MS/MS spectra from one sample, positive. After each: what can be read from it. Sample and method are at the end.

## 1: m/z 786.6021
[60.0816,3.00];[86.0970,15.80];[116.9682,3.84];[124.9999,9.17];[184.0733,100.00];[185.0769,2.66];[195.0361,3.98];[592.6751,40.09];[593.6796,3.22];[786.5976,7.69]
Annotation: phosphatidylcholine; PC 36:2; C44H84NO8P; [M+H]+. Only the total of carbons and double bonds is known. Observed at 17.1 min.
Peak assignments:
  m/z 86.0970 C5H12N+
  m/z 124.9999 C2H6O4P+
  m/z 184.0733 C5H15NO4P+
  m/z 786.5976 C44H85NO8P+ precursor

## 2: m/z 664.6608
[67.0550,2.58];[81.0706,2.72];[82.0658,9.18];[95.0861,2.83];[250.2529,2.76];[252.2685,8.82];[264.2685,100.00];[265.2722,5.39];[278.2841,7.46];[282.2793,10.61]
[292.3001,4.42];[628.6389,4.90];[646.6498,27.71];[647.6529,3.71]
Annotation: ceramide; Cer 18:1;O2/25:0; C43H85NO3; [M+H]+. Double-bond positions are not determined. Observed at 17.4 min.
Peak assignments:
  m/z 82.0658 C5H8N+
  m/z 282.2793 C18H36NO+
  m/z 292.3001 C20H38N+
  m/z 646.6498 C43H84NO2+ (loss of H2O)

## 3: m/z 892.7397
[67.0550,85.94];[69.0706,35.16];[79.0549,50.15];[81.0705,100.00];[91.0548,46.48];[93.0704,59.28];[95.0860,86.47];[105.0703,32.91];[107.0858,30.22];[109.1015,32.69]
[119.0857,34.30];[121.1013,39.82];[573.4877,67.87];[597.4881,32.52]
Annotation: Lipid: TG 54:8 (C57H94O6, [M+NH4]+). Sum composition; the individual chains are not resolved. Observed at 17.5 min.
Peak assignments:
  m/z 67.0550 C5H7+
  m/z 69.0706 C5H9+
  m/z 79.0549 C6H7+
  m/z 81.0705 C6H9+
  m/z 91.0548 C7H7+
  m/z 93.0704 C7H9+
  m/z 95.0860 C7H11+
  m/z 105.0703 C8H9+
  m/z 107.0858 C8H11+
  m/z 109.1015 C8H13+
  m/z 119.0857 C9H11+
  m/z 121.1013 C9H13+
  m/z 597.4881 C39H65O4+

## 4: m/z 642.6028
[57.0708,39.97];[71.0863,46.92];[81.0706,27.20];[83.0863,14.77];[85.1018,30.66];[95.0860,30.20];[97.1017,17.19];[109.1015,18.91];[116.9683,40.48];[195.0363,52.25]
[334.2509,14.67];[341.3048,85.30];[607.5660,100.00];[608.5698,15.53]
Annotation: Head-group and chain ions give diacylglycerol: DG 18:0_18:0, C39H76O5, [M+NH4]+. Observed at 17.0 min.
Peak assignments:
  m/z 57.0708 C4H9+
  m/z 71.0863 C5H11+
  m/z 81.0706 C6H9+
  m/z 83.0863 C6H11+
  m/z 85.1018 C6H13+
  m/z 95.0860 C7H11+
  m/z 97.1017 C7H13+
  m/z 109.1015 C8H13+

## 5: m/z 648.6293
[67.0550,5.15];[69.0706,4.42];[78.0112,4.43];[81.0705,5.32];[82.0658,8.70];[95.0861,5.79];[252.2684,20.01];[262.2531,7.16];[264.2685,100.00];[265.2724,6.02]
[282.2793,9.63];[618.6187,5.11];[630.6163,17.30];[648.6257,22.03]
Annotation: [M+H]+ of Cer 18:1;O2/24:1, C42H81NO3 (rule-based lipid annotation). Observed at 16.9 min.
Peak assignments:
  m/z 67.0550 C5H7+
  m/z 69.0706 C5H9+
  m/z 81.0705 C6H9+
  m/z 82.0658 C5H8N+
  m/z 95.0861 C7H11+
  m/z 262.2531 C18H32N+
  m/z 282.2793 C18H36NO+
  m/z 618.6187 C41H80NO2+ (loss of CH2O)
  m/z 648.6257 C42H82NO3+ precursor

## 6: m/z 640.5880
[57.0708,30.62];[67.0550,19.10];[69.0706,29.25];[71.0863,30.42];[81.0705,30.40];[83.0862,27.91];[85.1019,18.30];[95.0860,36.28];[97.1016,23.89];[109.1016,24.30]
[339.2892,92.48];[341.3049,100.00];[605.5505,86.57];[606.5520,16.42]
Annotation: DG 18:0_18:1, C39H74O5, [M+NH4]+; diacylglycerol by its class-specific fragments. Observed at 16.5 min.
Peak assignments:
  m/z 57.0708 C4H9+
  m/z 67.0550 C5H7+
  m/z 69.0706 C5H9+
  m/z 71.0863 C5H11+
  m/z 81.0705 C6H9+
  m/z 83.0862 C6H11+
  m/z 85.1019 C6H13+
  m/z 95.0860 C7H11+
  m/z 97.1016 C7H13+
  m/z 109.1016 C8H13+
  m/z 605.5505 C39H73O4+ (loss of H2O + NH3)

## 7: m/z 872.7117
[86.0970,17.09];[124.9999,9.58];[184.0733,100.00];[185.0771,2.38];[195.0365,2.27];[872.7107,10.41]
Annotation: [M+H]+ of PC 42:1, C50H98NO8P (rule-based lipid annotation). Observed at 16.9 min.
Peak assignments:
  m/z 86.0970 C5H12N+
  m/z 124.9999 C2H6O4P+
  m/z 184.0733 C5H15NO4P+
  m/z 872.7107 C50H99NO8P+ precursor

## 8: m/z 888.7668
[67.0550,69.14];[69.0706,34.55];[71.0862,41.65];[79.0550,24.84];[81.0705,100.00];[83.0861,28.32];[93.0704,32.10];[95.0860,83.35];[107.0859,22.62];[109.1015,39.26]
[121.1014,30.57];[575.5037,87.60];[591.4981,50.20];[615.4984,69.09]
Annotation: Tentative composition C55H102NO7+. Observed at 17.2 min.
Peak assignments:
  m/z 67.0550 C5H7+
  m/z 69.0706 C5H9+
  m/z 71.0862 C5H11+
  m/z 79.0550 C6H7+
  m/z 81.0705 C6H9+
  m/z 83.0861 C6H11+
  m/z 93.0704 C7H9+
  m/z 95.0860 C7H11+
  m/z 107.0859 C8H11+
  m/z 109.1015 C8H13+
  m/z 121.1014 C9H13+
  m/z 575.5037 C37H67O4+

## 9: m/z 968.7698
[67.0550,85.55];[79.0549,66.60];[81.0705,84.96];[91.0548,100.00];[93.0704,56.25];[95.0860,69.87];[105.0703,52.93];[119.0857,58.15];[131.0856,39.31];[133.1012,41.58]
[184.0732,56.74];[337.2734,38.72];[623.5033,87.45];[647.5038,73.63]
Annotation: [M+NH4]+ of TG 60:12, C63H98O6 (rule-based lipid annotation). Only the total of carbons and double bonds is known. Observed at 17.6 min.
Peak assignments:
  m/z 67.0550 C5H7+
  m/z 79.0549 C6H7+
  m/z 81.0705 C6H9+
  m/z 91.0548 C7H7+
  m/z 93.0704 C7H9+
  m/z 95.0860 C7H11+
  m/z 105.0703 C8H9+
  m/z 119.0857 C9H11+
  m/z 131.0856 C10H11+
  m/z 133.1012 C10H13+
  m/z 647.5038 C43H67O4+

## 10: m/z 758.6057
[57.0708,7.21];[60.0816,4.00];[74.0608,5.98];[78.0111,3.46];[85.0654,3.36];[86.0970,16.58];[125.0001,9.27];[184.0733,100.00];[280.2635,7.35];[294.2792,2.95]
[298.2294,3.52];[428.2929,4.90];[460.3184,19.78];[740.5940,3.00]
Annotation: Ion formula C43H85NO7P+; adduct and structure open. Likely class: Glycerophospholipids. Estimated probability 0.92. Observed at 16.7 min.
Peak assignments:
  m/z 57.0708 C4H9+
  m/z 60.0816 C3H10N+
  m/z 74.0608 C3H8NO+
  m/z 86.0970 C5H12N+
  m/z 125.0001 C2H6O4P+
  m/z 184.0733 C5H15NO4P+
  m/z 428.2929 C23H43NO4P+

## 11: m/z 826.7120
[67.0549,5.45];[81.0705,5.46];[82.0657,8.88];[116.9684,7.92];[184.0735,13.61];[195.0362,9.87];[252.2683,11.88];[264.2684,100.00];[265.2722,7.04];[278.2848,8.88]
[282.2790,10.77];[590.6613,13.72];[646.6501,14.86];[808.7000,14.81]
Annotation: Level 3: HexCer 18:1;O2/25:0 | C49H95NO8 | [M+H]+. Double-bond positions are not determined. Observed at 16.8 min.
Peak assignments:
  m/z 67.0549 C5H7+
  m/z 81.0705 C6H9+
  m/z 82.0657 C5H8N+
  m/z 278.2848 C19H36N+
  m/z 590.6613 C41H84N+
  m/z 646.6501 C43H84NO2+

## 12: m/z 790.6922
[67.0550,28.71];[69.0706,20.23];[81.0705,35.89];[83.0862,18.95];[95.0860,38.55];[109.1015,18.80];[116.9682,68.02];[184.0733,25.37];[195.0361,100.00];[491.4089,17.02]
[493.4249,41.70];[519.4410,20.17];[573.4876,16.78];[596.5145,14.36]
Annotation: triacylglycerol; TG 46:3; C49H88O6; [M+NH4]+. Observed at 17.5 min.
Peak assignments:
  m/z 67.0550 C5H7+
  m/z 69.0706 C5H9+
  m/z 81.0705 C6H9+
  m/z 83.0862 C6H11+
  m/z 95.0860 C7H11+
  m/z 109.1015 C8H13+
  m/z 519.4410 C33H59O4+

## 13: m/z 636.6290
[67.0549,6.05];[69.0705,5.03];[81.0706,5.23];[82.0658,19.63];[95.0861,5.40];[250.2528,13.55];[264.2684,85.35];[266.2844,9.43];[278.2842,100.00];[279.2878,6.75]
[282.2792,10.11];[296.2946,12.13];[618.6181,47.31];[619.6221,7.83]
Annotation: Cer 41:1;O2, C41H81NO3, [M+H]+; ceramide by its class-specific fragments. Observed at 16.8 min.
Peak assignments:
  m/z 67.0549 C5H7+
  m/z 69.0705 C5H9+
  m/z 81.0706 C6H9+
  m/z 82.0658 C5H8N+
  m/z 95.0861 C7H11+
  m/z 266.2844 C18H36N+
  m/z 282.2792 C18H36NO+

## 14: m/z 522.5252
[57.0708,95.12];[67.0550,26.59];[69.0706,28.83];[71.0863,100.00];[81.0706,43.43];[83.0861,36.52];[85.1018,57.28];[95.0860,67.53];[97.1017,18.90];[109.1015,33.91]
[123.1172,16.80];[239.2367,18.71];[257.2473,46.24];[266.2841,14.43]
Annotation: Ion formula C34H68NO2+; adduct and structure open. Estimated probability 0.92. Observed at 17.1 min.
Peak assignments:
  m/z 57.0708 C4H9+
  m/z 67.0550 C5H7+
  m/z 69.0706 C5H9+
  m/z 71.0863 C5H11+
  m/z 81.0706 C6H9+
  m/z 83.0861 C6H11+
  m/z 85.1018 C6H13+
  m/z 95.0860 C7H11+
  m/z 97.1017 C7H13+
  m/z 109.1015 C8H13+
  m/z 123.1172 C9H15+

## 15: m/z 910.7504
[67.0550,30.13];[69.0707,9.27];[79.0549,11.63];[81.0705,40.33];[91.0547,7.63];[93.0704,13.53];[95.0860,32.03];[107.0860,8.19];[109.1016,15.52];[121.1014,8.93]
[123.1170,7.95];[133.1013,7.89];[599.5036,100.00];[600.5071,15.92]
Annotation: Tentative composition C57H100NO7+. Observed at 17.4 min.
Peak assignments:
  m/z 67.0550 C5H7+
  m/z 69.0707 C5H9+
  m/z 79.0549 C6H7+
  m/z 81.0705 C6H9+
  m/z 91.0547 C7H7+
  m/z 93.0704 C7H9+
  m/z 95.0860 C7H11+
  m/z 107.0860 C8H11+
  m/z 109.1016 C8H13+
  m/z 121.1014 C9H13+
  m/z 123.1170 C9H15+
  m/z 133.1013 C10H13+
  m/z 599.5036 C39H67O4+

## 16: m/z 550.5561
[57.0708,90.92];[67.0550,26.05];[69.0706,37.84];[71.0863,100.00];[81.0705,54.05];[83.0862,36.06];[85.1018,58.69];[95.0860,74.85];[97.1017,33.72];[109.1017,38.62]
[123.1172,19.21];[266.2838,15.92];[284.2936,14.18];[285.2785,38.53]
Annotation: Ion formula C36H72NO2+; adduct and structure open. Estimated probability 0.94. Observed at 17.6 min.
Peak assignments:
  m/z 57.0708 C4H9+
  m/z 67.0550 C5H7+
  m/z 69.0706 C5H9+
  m/z 71.0863 C5H11+
  m/z 81.0705 C6H9+
  m/z 83.0862 C6H11+
  m/z 85.1018 C6H13+
  m/z 95.0860 C7H11+
  m/z 97.1017 C7H13+
  m/z 109.1017 C8H13+
  m/z 123.1172 C9H15+

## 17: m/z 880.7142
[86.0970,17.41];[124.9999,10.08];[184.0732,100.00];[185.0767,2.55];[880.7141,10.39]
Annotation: ether phosphatidylcholine; PC O-44:4; C52H98NO7P; [M+H]+. Only the total of carbons and double bonds is known. Observed at 16.7 min.
Peak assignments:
  m/z 86.0970 C5H12N+
  m/z 124.9999 C2H6O4P+
  m/z 184.0732 C5H15NO4P+
  m/z 880.7141 C52H99NO7P+ precursor

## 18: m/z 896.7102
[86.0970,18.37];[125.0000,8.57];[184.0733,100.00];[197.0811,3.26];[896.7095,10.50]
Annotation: phosphatidylcholine; PC 44:3; C52H98NO8P; [M+H]+. Observed at 16.6 min.
Peak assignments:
  m/z 86.0970 C5H12N+
  m/z 125.0000 C2H6O4P+
  m/z 184.0733 C5H15NO4P+
  m/z 896.7095 C52H99NO8P+ precursor

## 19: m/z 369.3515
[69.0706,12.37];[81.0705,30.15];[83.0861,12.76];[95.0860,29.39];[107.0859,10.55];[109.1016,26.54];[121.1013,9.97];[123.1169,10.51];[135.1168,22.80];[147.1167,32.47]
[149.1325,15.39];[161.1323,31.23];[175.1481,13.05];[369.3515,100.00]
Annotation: Ion formula C27H45+; adduct and structure open. Likely class: Steroids and steroid derivatives. Estimated probability 1.00. Observed at 17.0 min.
Peak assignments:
  m/z 69.0706 C5H9+
  m/z 81.0705 C6H9+
  m/z 83.0861 C6H11+
  m/z 95.0860 C7H11+
  m/z 107.0859 C8H11+
  m/z 109.1016 C8H13+
  m/z 121.1013 C9H13+
  m/z 123.1169 C9H15+
  m/z 135.1168 C10H15+
  m/z 147.1167 C11H15+
  m/z 149.1325 C11H17+
  m/z 161.1323 C12H17+
  m/z 175.1481 C13H19+
  m/z 369.3515 C27H45+ precursor
Candidates, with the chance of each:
  Cholestan-3-One, CC(C)CCCC(C)C1CCC2C3CCC4CC(=O)CCC4(C)C3CCC12C as [M+H-H2O]+: 18%
  5-beta-cholestan-3-beta,6-beta-diol, CC(C)CCCC(C)C1CCC2C3CC(O)C4CC(O)CCC4(C)C3CCC12C as [M+H-2H2O]+: 7%
  5beta-cholestane-3alpha,7alpha-diol, CC(C)CCCC(C)C1CCC2C3C(O)CC4CC(O)CCC4(C)C3CCC12C as [M+H-2H2O]+: 6%
  5alpha-Hydroxycholesterol, CC(C)CCCC(C)C1CCC2C3CCC4(O)CC(O)CCC4(C)C3CCC12C as [M+H-2H2O]+: 6%
  CC(C)CCCC(C)C1CCC2C3CCC4CC(O)CC(O)C4(C)C3CCC12C as [M+H-2H2O]+: 5%
  not listed: 58%

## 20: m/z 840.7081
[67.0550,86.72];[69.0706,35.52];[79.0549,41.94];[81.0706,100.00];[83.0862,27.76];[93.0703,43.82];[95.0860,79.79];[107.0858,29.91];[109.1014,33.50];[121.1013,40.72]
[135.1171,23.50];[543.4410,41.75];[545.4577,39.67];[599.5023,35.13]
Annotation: triacylglycerol; TG 50:6; C53H90O6; [M+NH4]+. Sum composition; the individual chains are not resolved. Observed at 17.3 min.
Peak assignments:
  m/z 67.0550 C5H7+
  m/z 69.0706 C5H9+
  m/z 79.0549 C6H7+
  m/z 81.0706 C6H9+
  m/z 83.0862 C6H11+
  m/z 93.0703 C7H9+
  m/z 95.0860 C7H11+
  m/z 107.0858 C8H11+
  m/z 109.1014 C8H13+
  m/z 121.1013 C9H13+
  m/z 135.1171 C10H15+
  m/z 543.4410 C35H59O4+
  m/z 545.4577 C35H61O4+

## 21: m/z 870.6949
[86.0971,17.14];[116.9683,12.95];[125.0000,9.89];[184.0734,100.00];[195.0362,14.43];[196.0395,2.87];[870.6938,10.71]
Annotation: Level 3: PC 42:2 | C50H96NO8P | [M+H]+. Observed at 16.6 min.
Peak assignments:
  m/z 86.0971 C5H12N+
  m/z 125.0000 C2H6O4P+
  m/z 184.0734 C5H15NO4P+
  m/z 870.6938 C50H97NO8P+ precursor

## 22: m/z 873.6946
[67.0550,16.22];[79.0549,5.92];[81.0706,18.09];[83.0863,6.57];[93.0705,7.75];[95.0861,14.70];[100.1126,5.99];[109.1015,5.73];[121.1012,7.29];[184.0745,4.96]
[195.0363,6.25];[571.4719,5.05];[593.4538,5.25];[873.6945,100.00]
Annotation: Tentative composition C55H94NaO6+. Observed at 17.6 min.
Peak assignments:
  m/z 67.0550 C5H7+
  m/z 79.0549 C6H7+
  m/z 81.0706 C6H9+
  m/z 83.0863 C6H11+
  m/z 93.0705 C7H9+
  m/z 95.0861 C7H11+
  m/z 109.1015 C8H13+
  m/z 121.1012 C9H13+
  m/z 184.0745 C9H12O4+•
  m/z 571.4719 C35H64NaO4+
  m/z 873.6945 C55H94NaO6+ precursor

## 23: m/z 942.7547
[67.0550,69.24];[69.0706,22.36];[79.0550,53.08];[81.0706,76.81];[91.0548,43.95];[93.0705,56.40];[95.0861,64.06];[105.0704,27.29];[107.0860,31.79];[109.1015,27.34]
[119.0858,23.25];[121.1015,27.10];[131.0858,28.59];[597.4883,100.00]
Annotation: triacylglycerol; TG 58:11; C61H96O6; [M+NH4]+. Observed at 17.4 min.
Peak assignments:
  m/z 67.0550 C5H7+
  m/z 69.0706 C5H9+
  m/z 79.0550 C6H7+
  m/z 81.0706 C6H9+
  m/z 91.0548 C7H7+
  m/z 93.0705 C7H9+
  m/z 95.0861 C7H11+
  m/z 105.0704 C8H9+
  m/z 107.0860 C8H11+
  m/z 109.1015 C8H13+
  m/z 119.0858 C9H11+
  m/z 121.1015 C9H13+
  m/z 131.0858 C10H11+
  m/z 597.4883 C39H65O4+

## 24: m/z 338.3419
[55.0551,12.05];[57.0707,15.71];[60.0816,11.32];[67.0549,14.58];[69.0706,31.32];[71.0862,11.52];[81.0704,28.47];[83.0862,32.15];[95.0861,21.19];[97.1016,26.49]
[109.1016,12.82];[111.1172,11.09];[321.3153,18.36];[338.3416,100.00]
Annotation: C22H43NO, seen as [M+H]+: FA 22:1 amide. Observed at 17.0 min.
Peak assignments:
  m/z 55.0551 C4H7+
  m/z 57.0707 C4H9+
  m/z 67.0549 C5H7+
  m/z 69.0706 C5H9+
  m/z 71.0862 C5H11+
  m/z 81.0704 C6H9+
  m/z 83.0862 C6H11+
  m/z 95.0861 C7H11+
  m/z 97.1016 C7H13+
  m/z 109.1016 C8H13+
  m/z 111.1172 C8H15+
  m/z 321.3153 C22H41O+ (loss of NH3)
  m/z 338.3416 C22H44NO+ precursor

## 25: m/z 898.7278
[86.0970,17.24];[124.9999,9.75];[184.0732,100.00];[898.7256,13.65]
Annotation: phosphatidylcholine; PC 44:2; C52H100NO8P; [M+H]+. Observed at 17.0 min.
Peak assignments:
  m/z 86.0970 C5H12N+
  m/z 124.9999 C2H6O4P+
  m/z 184.0732 C5H15NO4P+
  m/z 898.7256 C52H101NO8P+ precursor

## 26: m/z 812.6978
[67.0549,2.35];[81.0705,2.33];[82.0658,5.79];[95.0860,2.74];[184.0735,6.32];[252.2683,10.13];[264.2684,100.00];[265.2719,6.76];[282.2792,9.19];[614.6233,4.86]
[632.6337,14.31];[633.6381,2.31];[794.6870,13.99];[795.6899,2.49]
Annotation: Level 3: HexCer 18:1;O2/24:0 | C48H93NO8 | [M+H]+. Observed at 16.6 min.
Peak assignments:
  m/z 82.0658 C5H8N+
  m/z 282.2792 C18H36NO+

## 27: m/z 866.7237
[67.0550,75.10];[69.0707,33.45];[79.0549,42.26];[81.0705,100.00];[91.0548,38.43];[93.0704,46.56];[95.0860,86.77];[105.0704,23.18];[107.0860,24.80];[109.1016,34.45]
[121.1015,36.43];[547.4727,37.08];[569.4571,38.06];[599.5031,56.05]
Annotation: triacylglycerol; TG 52:7; C55H92O6; [M+NH4]+. Observed at 17.5 min.
Peak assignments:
  m/z 67.0550 C5H7+
  m/z 69.0707 C5H9+
  m/z 79.0549 C6H7+
  m/z 81.0705 C6H9+
  m/z 91.0548 C7H7+
  m/z 93.0704 C7H9+
  m/z 95.0860 C7H11+
  m/z 105.0704 C8H9+
  m/z 107.0860 C8H11+
  m/z 109.1016 C8H13+
  m/z 121.1015 C9H13+
  m/z 547.4727 C35H63O4+
  m/z 569.4571 C37H61O4+

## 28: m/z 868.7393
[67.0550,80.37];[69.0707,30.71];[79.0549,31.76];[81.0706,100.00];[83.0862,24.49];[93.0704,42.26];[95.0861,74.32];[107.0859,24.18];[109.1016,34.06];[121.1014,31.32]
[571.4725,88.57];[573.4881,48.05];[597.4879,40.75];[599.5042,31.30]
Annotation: [M+NH4]+ of TG 52:6, C55H94O6 (rule-based lipid annotation). Sum composition; the individual chains are not resolved. Observed at 17.6 min.
Peak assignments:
  m/z 67.0550 C5H7+
  m/z 69.0707 C5H9+
  m/z 79.0549 C6H7+
  m/z 81.0706 C6H9+
  m/z 83.0862 C6H11+
  m/z 93.0704 C7H9+
  m/z 95.0861 C7H11+
  m/z 107.0859 C8H11+
  m/z 109.1016 C8H13+
  m/z 121.1014 C9H13+
  m/z 571.4725 C37H63O4+
  m/z 573.4881 C37H65O4+
  m/z 597.4879 C39H65O4+
  m/z 599.5042 C39H67O4+

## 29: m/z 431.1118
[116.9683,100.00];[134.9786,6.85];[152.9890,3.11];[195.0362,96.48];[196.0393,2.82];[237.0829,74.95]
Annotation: Unassigned. Observed at 17.1 min.

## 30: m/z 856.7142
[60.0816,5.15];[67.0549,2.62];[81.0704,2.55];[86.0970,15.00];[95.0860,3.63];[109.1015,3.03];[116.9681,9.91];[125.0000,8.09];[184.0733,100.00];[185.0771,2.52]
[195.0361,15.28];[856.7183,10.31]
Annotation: Level 3: PC O-42:2 | C50H98NO7P | [M+H]+. Observed at 17.0 min.
Peak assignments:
  m/z 60.0816 C3H10N+
  m/z 86.0970 C5H12N+
  m/z 125.0000 C2H6O4P+
  m/z 184.0733 C5H15NO4P+
  m/z 856.7183 C50H99NO7P+ precursor

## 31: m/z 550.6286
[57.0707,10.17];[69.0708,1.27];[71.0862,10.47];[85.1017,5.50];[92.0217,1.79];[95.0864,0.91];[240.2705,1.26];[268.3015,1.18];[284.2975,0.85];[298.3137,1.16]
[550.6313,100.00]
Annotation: Ion formula C38H80N+; adduct and structure open. Likely class: Organonitrogen compounds. Estimated probability 0.97. Observed at 17.1 min.
Peak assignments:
  m/z 57.0707 C4H9+
  m/z 69.0708 C5H9+
  m/z 71.0862 C5H11+
  m/z 85.1017 C6H13+
  m/z 268.3015 C18H38N+
  m/z 550.6313 C38H80N+ precursor
Candidates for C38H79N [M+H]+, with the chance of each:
  N,N-dimethylhexatriacontan-1-amine, CCCCCCCCCCCCCCCCCCCCCCCCCCCCCCCCCCCCN(C)C: 26%
  N-methylheptatriacontan-1-amine, CCCCCCCCCCCCCCCCCCCCCCCCCCCCCCCCCCCCCNC: 15%
  36-methylheptatriacontan-1-amine, CC(C)CCCCCCCCCCCCCCCCCCCCCCCCCCCCCCCCCCCN: 7%
  octatriacontan-1-amine, CCCCCCCCCCCCCCCCCCCCCCCCCCCCCCCCCCCCCCN: 7%
  not listed: 45%

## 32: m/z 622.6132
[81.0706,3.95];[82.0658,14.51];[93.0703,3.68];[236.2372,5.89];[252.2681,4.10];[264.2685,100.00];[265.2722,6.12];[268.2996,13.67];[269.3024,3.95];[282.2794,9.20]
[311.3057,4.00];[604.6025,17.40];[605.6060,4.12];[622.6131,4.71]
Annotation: Head-group and chain ions give ceramide: Cer 18:1;O2/22:0, C40H79NO3, [M+H]+. Observed at 16.6 min.
Peak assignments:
  m/z 82.0658 C5H8N+
  m/z 236.2372 C16H30N+
  m/z 282.2794 C18H36NO+
  m/z 622.6131 C40H80NO3+ precursor

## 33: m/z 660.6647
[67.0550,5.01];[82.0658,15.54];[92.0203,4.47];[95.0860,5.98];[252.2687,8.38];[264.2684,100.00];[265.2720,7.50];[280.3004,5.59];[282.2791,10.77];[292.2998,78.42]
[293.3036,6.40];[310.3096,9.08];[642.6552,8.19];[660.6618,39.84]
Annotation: Lipid: Cer 44:1;O2 (C44H87NO3, [M+H-H2O]+). Observed at 17.6 min.
Peak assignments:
  m/z 67.0550 C5H7+
  m/z 82.0658 C5H8N+
  m/z 95.0860 C7H11+
  m/z 252.2687 C17H34N+
  m/z 280.3004 C19H38N+
  m/z 642.6552 C44H84NO+ (loss of H2O)
  m/z 660.6618 C44H86NO2+ precursor

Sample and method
Species: Homo sapiens
Mass spectrometer: Q-Exactive MS
Study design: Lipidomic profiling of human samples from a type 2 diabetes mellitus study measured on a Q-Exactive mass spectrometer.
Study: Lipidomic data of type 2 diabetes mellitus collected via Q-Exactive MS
Keywords: metabolomics
